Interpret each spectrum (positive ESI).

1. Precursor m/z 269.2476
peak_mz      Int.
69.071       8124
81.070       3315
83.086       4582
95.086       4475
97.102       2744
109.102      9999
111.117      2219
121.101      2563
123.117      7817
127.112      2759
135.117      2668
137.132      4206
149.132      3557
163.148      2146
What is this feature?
C17H33O2+; most likely C17H32O2 as [M+H]+. No structure assigned. Retention time: 5.7 min.
Possible structures for C17H32O2 [M+H]+ (probability): CC(O)CC1C(C)(O)CCC2C(C)(C)CCCC21C, p=16%; something else, p=84%
Peak assignments: 137.132 C10H17+ (C7H16O2 lost); 135.117 C10H15+ (C7H18O2 lost); 127.112 C8H15O+ (C9H18O lost); 123.117 C9H15+ (C8H18O2 lost); 121.101 C9H13+ (C8H20O2 lost); 111.117 C8H15+ (C9H18O2 lost); 109.102 C8H13+ (C9H20O2 lost); 97.102 C7H13+ (C10H20O2 lost); 95.086 C7H11+ (C10H22O2 lost); 83.086 C6H11+ (C11H22O2 lost); 81.070 C6H9+ (C11H24O2 lost); 69.071 C5H9+

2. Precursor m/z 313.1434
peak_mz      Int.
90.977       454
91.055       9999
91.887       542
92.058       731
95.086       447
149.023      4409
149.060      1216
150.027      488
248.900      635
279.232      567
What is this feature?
Benzyl butyl phthalate, CCCCOC(=O)c1ccccc1C(=O)OCc1ccccc1 or a close isomer (C19H20O4, [M+H]+). Retention time: 5.7 min.
Possible structures for C19H20O4 [M+H]+ (probability): Benzyl butyl phthalate, CCCCOC(=O)c1ccccc1C(=O)OCc1ccccc1, p=93%; something else, p=7%
Peak assignments: 149.060 C9H9O2+ (C10H12O2 lost); 149.023 C8H5O3+ (C11H16O lost); 95.086 C7H11+; 91.055 C7H7+

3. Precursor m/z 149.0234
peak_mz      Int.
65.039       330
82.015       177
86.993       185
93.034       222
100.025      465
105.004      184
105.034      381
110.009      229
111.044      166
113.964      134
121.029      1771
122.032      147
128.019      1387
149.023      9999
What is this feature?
Ion formula C8H5O3+; adduct and structure open. Possibly formed in the source. Retention time: 5.8 min.
Peak assignments: 149.023 precursor; 121.029 C7H5O2+ (CO lost); 105.034 C7H5O+ (CO2 lost); 93.034 C6H5O+ (C2O2 lost); 65.039 C5H5+ (C3O3 lost)

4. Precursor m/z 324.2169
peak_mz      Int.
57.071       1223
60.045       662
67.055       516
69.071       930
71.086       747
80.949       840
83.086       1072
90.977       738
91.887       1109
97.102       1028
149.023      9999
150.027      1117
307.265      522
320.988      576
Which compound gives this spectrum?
C18H30NO4+; most likely C18H26O4 as [M+NH4]+. No structure assigned. Class: Benzene and substituted derivatives. Retention time: 5.8 min.
Possible structures for C18H26O4 [M+NH4]+ (probability): Dipentyl phthalate, CCCCCOC(=O)c1ccccc1C(=O)OCCCCC, p=14%; Monoisodecyl phthalate, CC(C)CCCCCCCOC(=O)c1ccccc1C(=O)O, p=3%; something else, p=83%
Peak assignments: 149.023 C8H5O3+ (C10H25NO lost); 97.102 C7H13+; 83.086 C6H11+; 71.086 C5H11+; 69.071 C5H9+; 67.055 C5H7+; 57.071 C4H9+

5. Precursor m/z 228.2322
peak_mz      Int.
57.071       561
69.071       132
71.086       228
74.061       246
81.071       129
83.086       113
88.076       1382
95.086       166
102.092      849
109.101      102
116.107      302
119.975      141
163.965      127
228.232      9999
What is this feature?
Tetradecanamide, CCCCCCCCCCCCCC(N)=O or a close isomer (C14H29NO, [M+H]+). Class: Fatty Acyls. Retention time: 5.8 min.
Possible structures for C14H29NO [M+H]+ (probability): Tetradecanamide, CCCCCCCCCCCCCC(N)=O, p=92%; something else, p=8%
Peak assignments: 228.232 precursor; 116.107 C6H14NO+ (C8H16 lost); 109.101 C8H13+ (C6H17NO lost); 102.092 C5H12NO+ (C9H18 lost); 95.086 C7H11+ (C7H19NO lost); 88.076 C4H10NO+ (C10H20 lost); 83.086 C6H11+ (C8H19NO lost); 81.071 C6H9+ (C8H21NO lost); 74.061 C3H8NO+ (C11H22 lost); 71.086 C5H11+ (C9H19NO lost); 69.071 C5H9+ (C9H21NO lost); 57.071 C4H9+ (C10H21NO lost)

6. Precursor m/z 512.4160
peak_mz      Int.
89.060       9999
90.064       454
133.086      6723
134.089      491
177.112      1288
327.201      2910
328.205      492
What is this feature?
C26H58NO8+; most likely C26H54O8 as [M+NH4]+. No structure assigned. Retention time: 5.9 min.
Possible structures for C26H54O8 [M+NH4]+ (probability): Dodecylheptaglycol, CCCCCCCCCCCCOCCOCCOCCOCCOCCOCCOCCO, p=30%; CCCCCCCCCCC(C)OCCOCCOCCOCCOCCOCCOCCO (in silico), p=5%; something else, p=65%
Peak assignments: 327.201 C14H31O8+ (C12H27N lost); 177.112 C8H17O4+; 133.086 C6H13O3+; 89.060 C4H9O2+

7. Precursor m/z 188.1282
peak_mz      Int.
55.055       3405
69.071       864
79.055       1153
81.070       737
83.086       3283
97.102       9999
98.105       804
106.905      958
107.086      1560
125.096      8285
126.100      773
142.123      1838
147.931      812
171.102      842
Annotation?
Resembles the [M+H]+ spectrum of Azelaic acid (O=C(O)CCCCCCCC(=O)O, m/z 189.1121); the precursor differs by +HN -O. (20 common, 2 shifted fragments) Likely C9H17NO3, observed as [M+H]+. Probably O replaced by NH (such as acid to amide); the site is not known. The link is tentative. Retention time: 6.0 min.
Peak assignments: 171.102 C9H15O3+ (NH3 lost); 142.123 C8H16NO+ (CH2O2 lost); 125.096 C8H13O+ (CH5NO2 lost); 107.086 C8H11+ (CH7NO3 lost); 97.102 C7H13+ (C2H5NO3 lost); 83.086 C6H11+ (C3H7NO3 lost); 81.070 C6H9+ (C3H9NO3 lost); 79.055 C6H7+ (C3H11NO3 lost); 69.071 C5H9+ (C4H9NO3 lost); 55.055 C4H7+ (C5H11NO3 lost)

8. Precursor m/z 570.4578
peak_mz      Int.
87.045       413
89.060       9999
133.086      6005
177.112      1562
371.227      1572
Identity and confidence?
C29H64NO9+; most likely C29H60O9 as [M+NH4]+. No structure assigned. Class: Organooxygen compounds. Retention time: 6.2 min.
Possible structures for C29H60O9 [M+NH4]+ (probability): CCCCCCCCCCCC(C)OCCOCCOCCOCCOCCOCCOCCOCCO, p=26%; CCCCCCCCCCCCCOCCOCCOCCOCCOCCOCCOCCOCCO, p=14%; CCCCCCCCCCC(CC)OCCOCCOCCOCCOCCOCCOCCOCCO (in silico), p=4%; CCCCCCC(CCCCCC)OCCOCCOCCOCCOCCOCCOCCOCCO (in silico), p=3%; something else, p=53%
Peak assignments: 371.227 C16H35O9+ (C13H29N lost); 177.112 C8H17O4+; 133.086 C6H13O3+; 89.060 C4H9O2+; 87.045 C4H7O2+

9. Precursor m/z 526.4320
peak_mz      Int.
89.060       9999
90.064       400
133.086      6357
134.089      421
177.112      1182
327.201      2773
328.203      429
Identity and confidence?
C27H60NO8+; most likely C27H56O8 as [M+NH4]+. No structure assigned. Class: Organooxygen compounds. Retention time: 6.2 min.
Possible structures for C27H56O8 [M+NH4]+ (probability): CCCCCCCCCCCCCOCCOCCOCCOCCOCCOCCOCCO, p=19%; CCCCCCCCCCCC(C)OCCOCCOCCOCCOCCOCCOCCO (in silico), p=10%; something else, p=71%
Peak assignments: 327.201 C14H31O8+ (C13H29N lost)

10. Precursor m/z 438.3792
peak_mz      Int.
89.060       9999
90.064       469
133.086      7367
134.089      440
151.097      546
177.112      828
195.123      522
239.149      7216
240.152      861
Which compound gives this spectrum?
C23H52NO6+; most likely C23H48O6 as [M+NH4]+. No structure assigned. Retention time: 6.3 min.
Possible structures for C23H48O6 [M+NH4]+ (probability): 2-[2-[2-[2-(2-tridecoxyethoxy)ethoxy]ethoxy]ethoxy]ethanol, CCCCCCCCCCCCCOCCOCCOCCOCCOCCO, p=13%; CCCCCCCCCCCC(C)OCCOCCOCCOCCOCCO (in silico), p=8%; CCCCCCCC(CCCCC)OCCOCCOCCOCCOCCO, p=3%; something else, p=76%
Peak assignments: 239.149 C10H23O6+ (C13H29N lost); 195.123 C8H19O5+; 151.097 C6H15O4+

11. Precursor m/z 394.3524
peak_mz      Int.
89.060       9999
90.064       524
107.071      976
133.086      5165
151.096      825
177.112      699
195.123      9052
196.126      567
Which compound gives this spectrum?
C21H48NO5+; most likely C21H44O5 as [M+NH4]+. No structure assigned. Class: Organooxygen compounds. Retention time: 6.3 min.
Possible structures for C21H44O5 [M+NH4]+ (probability): 2-[2-[2-(2-tridecoxyethoxy)ethoxy]ethoxy]ethanol, CCCCCCCCCCCCCOCCOCCOCCOCCO, p=13%; 2-[2-[2-(2-tridecan-7-yloxyethoxy)ethoxy]ethoxy]ethanol, CCCCCCC(CCCCCC)OCCOCCOCCOCCO, p=6%; CCCCCCCCCCCC(C)OCCOCCOCCOCCO (in silico), p=4%; something else, p=77%
Peak assignments: 195.123 C8H19O5+ (C13H29N lost); 151.096 C6H15O4+; 107.071 C4H11O3+

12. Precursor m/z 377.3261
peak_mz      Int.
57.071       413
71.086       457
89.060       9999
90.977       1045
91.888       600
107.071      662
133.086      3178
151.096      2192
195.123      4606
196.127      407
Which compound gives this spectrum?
C21H45O5+; most likely C21H44O5 as [M+H]+. No structure assigned. Retention time: 6.3 min.
Possible structures for C21H44O5 [M+H]+ (probability): 2-[2-[2-(2-tridecoxyethoxy)ethoxy]ethoxy]ethanol, CCCCCCCCCCCCCOCCOCCOCCOCCO, p=46%; 2-[2-[2-[2-(11-methyldodecoxy)ethoxy]ethoxy]ethoxy]ethanol, CC(C)CCCCCCCCCCOCCOCCOCCOCCO, p=3%; something else, p=51%
Peak assignments: 195.123 C8H19O5+ (C13H26 lost); 151.096 C6H15O4+; 107.071 C4H11O3+; 71.086 C5H11+; 57.071 C4H9+

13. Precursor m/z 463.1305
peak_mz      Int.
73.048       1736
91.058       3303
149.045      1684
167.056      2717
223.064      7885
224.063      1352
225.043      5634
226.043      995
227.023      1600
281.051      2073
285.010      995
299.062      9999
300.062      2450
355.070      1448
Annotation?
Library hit: CC1CN(c2ccc(OC(F)(F)F)cc2)CC(C)N1S(=O)(=O)c1cccc2c1CC(C(=O)O)C2; C23H25F3N2O5S; [M+H-2H2O]+. Isomers are not excluded. Retention time: 6.4 min.
Peak assignments: 355.070 C19H10F3N2O2+ (C4H12OS lost); 299.062 C16H13NO3S+•; 281.051 C16H11NO2S+•; 91.058 C4H11S+

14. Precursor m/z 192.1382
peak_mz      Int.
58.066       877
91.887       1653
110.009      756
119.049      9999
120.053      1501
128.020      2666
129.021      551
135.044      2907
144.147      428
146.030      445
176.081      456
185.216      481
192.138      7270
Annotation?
Ion formula C12H18NO+; adduct and structure open. Retention time: 6.6 min.
Peak assignments: 192.138 precursor; 119.049 C8H7O+ (C4H11N lost); 58.066 C3H8N+ (C9H10O lost)

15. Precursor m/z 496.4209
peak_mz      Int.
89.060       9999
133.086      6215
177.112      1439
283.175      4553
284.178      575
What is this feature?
C26H58NO7+; most likely C26H54O7 as [M+NH4]+. No structure assigned. Class: Organooxygen compounds. Retention time: 6.6 min.
Possible structures for C26H54O7 [M+NH4]+ (probability): 3,6,9,12,15,18-Hexaoxadotriacontan-1-ol, CCCCCCCCCCCCCCOCCOCCOCCOCCOCCOCCO, p=30%; CCCCCCCCCCCCC(C)OCCOCCOCCOCCOCCOCCO (in silico), p=7%; something else, p=63%
Peak assignments: 283.175 C12H27O7+

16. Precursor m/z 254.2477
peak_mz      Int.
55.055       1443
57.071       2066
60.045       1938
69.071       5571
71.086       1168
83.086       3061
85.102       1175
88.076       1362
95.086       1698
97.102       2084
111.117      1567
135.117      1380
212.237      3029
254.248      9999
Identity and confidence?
Ion formula C16H32NO+; adduct and structure open. Retention time: 6.6 min.
Possible structures (probability): N-[(Z)-tetradec-9-enyl]acetamide, CCCCC=CCCCCCCCCNC(C)=O as [M+H]+, p=12%; N-(3-hydroxytetradecan-2-yl)acetamide, CCCCCCCCCCCC(O)C(C)NC(C)=O as [M+H-H2O]+, p=7%; something else, p=81%
Peak assignments: 254.248 precursor; 212.237 C14H30N+ (C2H2O lost); 135.117 C10H15+ (C6H17NO lost); 111.117 C8H15+ (C8H17NO lost); 97.102 C7H13+ (C9H19NO lost); 95.086 C7H11+ (C9H21NO lost); 88.076 C4H10NO+ (C12H22 lost); 85.102 C6H13+ (C10H19NO lost); 83.086 C6H11+ (C10H21NO lost); 71.086 C5H11+ (C11H21NO lost); 69.071 C5H9+ (C11H23NO lost); 60.045 C2H6NO+ (C14H26 lost); 57.071 C4H9+ (C12H23NO lost); 55.055 C4H7+ (C12H25NO lost)

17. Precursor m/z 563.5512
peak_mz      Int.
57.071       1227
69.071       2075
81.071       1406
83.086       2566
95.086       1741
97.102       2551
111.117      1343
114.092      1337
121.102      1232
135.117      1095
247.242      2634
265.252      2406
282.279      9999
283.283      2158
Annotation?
Ion formula C36H71N2O2+; adduct and structure open. Retention time: 6.6 min.
Peak assignments: 282.279 C18H36NO+; 247.242 C18H31+; 135.117 C10H15+; 121.102 C9H13+; 114.092 C6H12NO+; 111.117 C8H15+; 97.102 C7H13+; 95.086 C7H11+; 83.086 C6H11+; 81.071 C6H9+; 69.071 C5H9+; 57.071 C4H9+

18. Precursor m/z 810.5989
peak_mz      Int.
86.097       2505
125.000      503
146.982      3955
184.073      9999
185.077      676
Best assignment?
C46H85NO8P+; most likely C46H84NO8P as [M+H]+. No structure assigned. Retention time: 6.6 min.
Peak assignments: 184.073 C5H15NO4P+; 125.000 C2H6O4P+; 86.097 C5H12N+

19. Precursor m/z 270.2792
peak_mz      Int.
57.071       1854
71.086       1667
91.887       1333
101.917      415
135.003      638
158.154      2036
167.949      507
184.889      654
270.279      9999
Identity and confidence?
C17H36NO+; most likely C17H35NO as [M+H]+. No structure assigned. Retention time: 6.7 min.
Possible structures for C17H35NO [M+H]+ (probability): N-octylnonanamide, CCCCCCCCNC(=O)CCCCCCCC, p=14%; N,N-bis(2-ethylhexyl)formamide, CCCCC(CC)CN(C=O)CC(CC)CCCC, p=12%; N,N-dioctylformamide, CCCCCCCCN(C=O)CCCCCCCC, p=4%; 7-methyl-N-octyloctanamide, CCCCCCCCNC(=O)CCCCCC(C)C, p=4%; something else, p=66%
Peak assignments: 270.279 precursor; 158.154 C9H20NO+ (C8H16 lost); 71.086 C5H11+ (C12H25NO lost); 57.071 C4H9+

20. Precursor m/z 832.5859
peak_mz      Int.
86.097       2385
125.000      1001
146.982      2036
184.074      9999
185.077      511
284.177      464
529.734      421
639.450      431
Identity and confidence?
C48H83NO8P+; most likely C48H82NO8P as [M+H]+. No structure assigned. Retention time: 6.7 min.
Peak assignments: 184.074 C5H15NO4P+; 125.000 C2H6O4P+; 86.097 C5H12N+

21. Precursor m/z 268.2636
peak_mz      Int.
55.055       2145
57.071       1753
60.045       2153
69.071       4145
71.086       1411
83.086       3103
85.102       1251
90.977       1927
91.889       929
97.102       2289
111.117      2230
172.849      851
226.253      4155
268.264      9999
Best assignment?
Ion formula probably C17H34NO+. Retention time: 7.0 min.
Peak assignments: 268.264 precursor; 226.253 C15H32N+ (C2H2O lost); 111.117 C8H15+ (C9H19NO lost); 97.102 C7H13+ (C10H21NO lost); 85.102 C6H13+ (C11H21NO lost); 83.086 C6H11+ (C11H23NO lost); 71.086 C5H11+ (C12H23NO lost); 69.071 C5H9+ (C12H25NO lost); 60.045 C2H6NO+; 57.071 C4H9+; 55.055 C4H7+

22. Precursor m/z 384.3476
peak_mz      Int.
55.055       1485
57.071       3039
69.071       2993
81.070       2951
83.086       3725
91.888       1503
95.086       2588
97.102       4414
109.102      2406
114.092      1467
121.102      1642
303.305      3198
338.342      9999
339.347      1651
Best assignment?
C23H46NO3+; most likely C23H45NO3 as [M+H]+. No structure assigned. Retention time: 7.0 min.
Possible structures for C23H45NO3 [M+H]+ (probability): 23-amino-23-oxotricosanoic acid, NC(=O)CCCCCCCCCCCCCCCCCCCCCC(=O)O, p=26%; something else, p=74%
Peak assignments: 338.342 C22H44NO+ (CH2O2 lost); 303.305 C22H39+ (CH7NO3 lost); 121.102 C9H13+; 114.092 C6H12NO+; 109.102 C8H13+; 97.102 C7H13+; 95.086 C7H11+; 83.086 C6H11+; 81.070 C6H9+; 69.071 C5H9+; 57.071 C4H9+; 55.055 C4H7+

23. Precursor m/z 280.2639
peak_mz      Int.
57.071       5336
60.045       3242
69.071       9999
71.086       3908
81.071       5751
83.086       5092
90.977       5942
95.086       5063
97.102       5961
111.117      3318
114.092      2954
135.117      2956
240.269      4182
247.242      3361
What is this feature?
Ion formula C18H34NO+; adduct and structure open. Retention time: 7.0 min.
Peak assignments: 135.117 C10H15+ (C8H19NO lost); 114.092 C6H12NO+ (C12H22 lost); 111.117 C8H15+ (C10H19NO lost); 97.102 C7H13+ (C11H21NO lost); 95.086 C7H11+ (C11H23NO lost); 83.086 C6H11+ (C12H23NO lost); 81.071 C6H9+ (C12H25NO lost); 71.086 C5H11+; 69.071 C5H9+; 60.045 C2H6NO+; 57.071 C4H9+

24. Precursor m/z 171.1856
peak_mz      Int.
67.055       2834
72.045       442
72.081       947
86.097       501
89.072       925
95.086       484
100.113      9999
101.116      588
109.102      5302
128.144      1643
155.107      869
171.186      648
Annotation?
C10H23N2+; most likely C10H22N2 as [M+H]+. No structure assigned. Retention time: 7.2 min.
Peak assignments: 171.186 precursor; 128.144 C8H18N+ (C2H5N lost); 100.113 C6H14N+ (C4H9N lost); 86.097 C5H12N+ (C5H11N lost); 72.081 C4H10N+ (C6H13N lost); 67.055 C5H7+ (C5H16N2 lost)

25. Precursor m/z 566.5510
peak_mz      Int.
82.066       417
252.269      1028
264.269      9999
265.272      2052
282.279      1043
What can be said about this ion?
[M+H]+ of Cer 18:1;O2/18:0, C36H71NO3 (rule-based lipid annotation). Double-bond positions are not determined. Retention time: 7.3 min.
Peak assignments: 282.279 C18H36NO+; 264.269 C18H34N+; 252.269 C17H34N+; 82.066 C5H8N+

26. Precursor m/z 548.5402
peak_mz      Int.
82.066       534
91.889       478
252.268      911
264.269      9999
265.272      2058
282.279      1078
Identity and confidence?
ceramide; Cer 18:1;O2/18:0; C36H71NO3; [M+H-H2O]+. Retention time: 7.4 min.
Peak assignments: 282.279 C18H36NO+; 264.269 C18H34N+; 82.066 C5H8N+

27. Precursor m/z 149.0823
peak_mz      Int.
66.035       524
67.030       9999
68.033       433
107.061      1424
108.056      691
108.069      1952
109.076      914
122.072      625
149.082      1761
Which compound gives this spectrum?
Ion formula C7H9N4+; adduct and structure open. Retention time: 7.5 min.
Peak assignments: 149.082 precursor; 122.072 C6H8N3+ (HCN lost); 109.076 C6H9N2+ (CN2 lost); 108.069 C6H8N2+•; 108.056 C5H6N3+ (C2H3N lost); 107.061 C6H7N2+ (CH2N2 lost); 67.030 C3H3N2+ (C4H6N2 lost); 66.035 C4H4N+ (C3H5N3 lost)

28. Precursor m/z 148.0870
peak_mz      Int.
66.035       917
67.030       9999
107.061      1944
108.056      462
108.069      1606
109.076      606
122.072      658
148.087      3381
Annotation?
Ion formula C8H10N3+; adduct and structure open. Retention time: 7.6 min.
Possible structures for C8H9N3 [M+H]+ (probability): 5,7-dimethylimidazo[1,2-a]pyrimidine, Cc1cc(C)n2ccnc2n1, p=19%; something else, p=81%
Peak assignments: 148.087 precursor; 122.072 C6H8N3+ (C2H2 lost); 109.076 C6H9N2+ (C2HN lost); 108.069 C6H8N2+•; 108.056 C5H6N3+ (C3H4 lost); 107.061 C6H7N2+ (C2H3N lost); 67.030 C3H3N2+ (C5H7N lost); 66.035 C4H4N+ (C4H6N2 lost)

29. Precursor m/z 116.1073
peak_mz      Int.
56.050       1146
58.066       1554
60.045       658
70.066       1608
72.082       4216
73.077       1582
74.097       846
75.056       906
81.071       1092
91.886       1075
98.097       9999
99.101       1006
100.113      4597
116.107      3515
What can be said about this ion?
Ion formula C6H14NO+; adduct and structure open. Retention time: 7.6 min.
Peak assignments: 116.107 precursor; 98.097 C6H12N+ (H2O lost); 81.071 C6H9+ (H2O + NH3 lost); 74.097 C4H12N+ (C2H2O lost); 72.082 C4H10N+ (C2H4O lost); 70.066 C4H8N+ (C2H6O lost); 60.045 C2H6NO+ (C4H8 lost); 58.066 C3H8N+ (C3H6O lost); 56.050 C3H6N+ (C3H8O lost)

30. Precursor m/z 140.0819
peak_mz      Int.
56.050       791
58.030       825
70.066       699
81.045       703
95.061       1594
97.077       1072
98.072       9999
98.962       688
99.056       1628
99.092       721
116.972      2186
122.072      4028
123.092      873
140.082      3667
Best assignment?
C6H10N3O+; most likely C6H9N3O as [M+H]+. No structure assigned. Retention time: 7.6 min.
Peak assignments: 140.082 precursor; 122.072 C6H8N3+ (H2O lost); 99.056 C4H7N2O+ (C2H3N lost); 98.072 C4H8N3+ (C2H2O lost); 97.077 C5H9N2+ (HNCO lost); 95.061 C5H7N2+ (CH3NO lost); 81.045 C4H5N2+ (C2H5NO lost); 70.066 C4H8N+ (C2H2N2O lost); 58.030 C2H4NO+ (C4H6N2 lost); 56.050 C3H6N+ (C3H4N2O lost)

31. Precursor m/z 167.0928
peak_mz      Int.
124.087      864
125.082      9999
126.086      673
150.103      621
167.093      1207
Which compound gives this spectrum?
C7H11N4O+; most likely C7H10N4O as [M+H]+. No structure assigned. Retention time: 7.7 min.
Possible structures for C7H10N4O [M+H]+ (probability): CC(=O)Nc1nc(C)nc(C)n1 (in silico), p=6%; CC(=O)Nc1nnc(C)c(C)n1 (in silico), p=5%; N-[6-(methylamino)pyrimidin-4-yl]acetamide, CNc1cc(NC(C)=O)ncn1, p=4%; something else, p=85%
Peak assignments: 167.093 precursor; 125.082 C5H9N4+ (C2H2O lost); 124.087 C6H10N3+ (HNCO lost)

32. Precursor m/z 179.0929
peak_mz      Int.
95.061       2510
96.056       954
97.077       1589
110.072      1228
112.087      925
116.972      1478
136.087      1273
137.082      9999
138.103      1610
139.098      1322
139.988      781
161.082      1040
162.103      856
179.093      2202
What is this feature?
Ion formula C8H11N4O+; adduct and structure open. Retention time: 7.7 min.
Peak assignments: 179.093 precursor; 161.082 C8H9N4+ (H2O lost); 137.082 C6H9N4+ (C2H2O lost); 136.087 C7H10N3+ (HNCO lost); 112.087 C5H10N3+ (C3HNO lost); 110.072 C5H8N3+ (C3H3NO lost); 97.077 C5H9N2+ (C3H2N2O lost); 96.056 C4H6N3+ (C4H5NO lost); 95.061 C5H7N2+ (C3H4N2O lost)

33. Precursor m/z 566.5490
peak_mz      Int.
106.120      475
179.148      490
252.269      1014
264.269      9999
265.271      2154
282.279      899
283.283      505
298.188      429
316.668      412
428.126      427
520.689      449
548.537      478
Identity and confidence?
ceramide; Cer 18:1;O2/18:0; C36H71NO3; [M+H]+. Retention time: 7.7 min.
Peak assignments: 282.279 C18H36NO+; 264.269 C18H34N+; 252.269 C17H34N+

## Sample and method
Acquired on: Q Exactive
Study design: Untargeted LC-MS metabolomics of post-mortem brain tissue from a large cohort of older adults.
Run type: blank
Study: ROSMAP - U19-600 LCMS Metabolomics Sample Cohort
Tags: brain
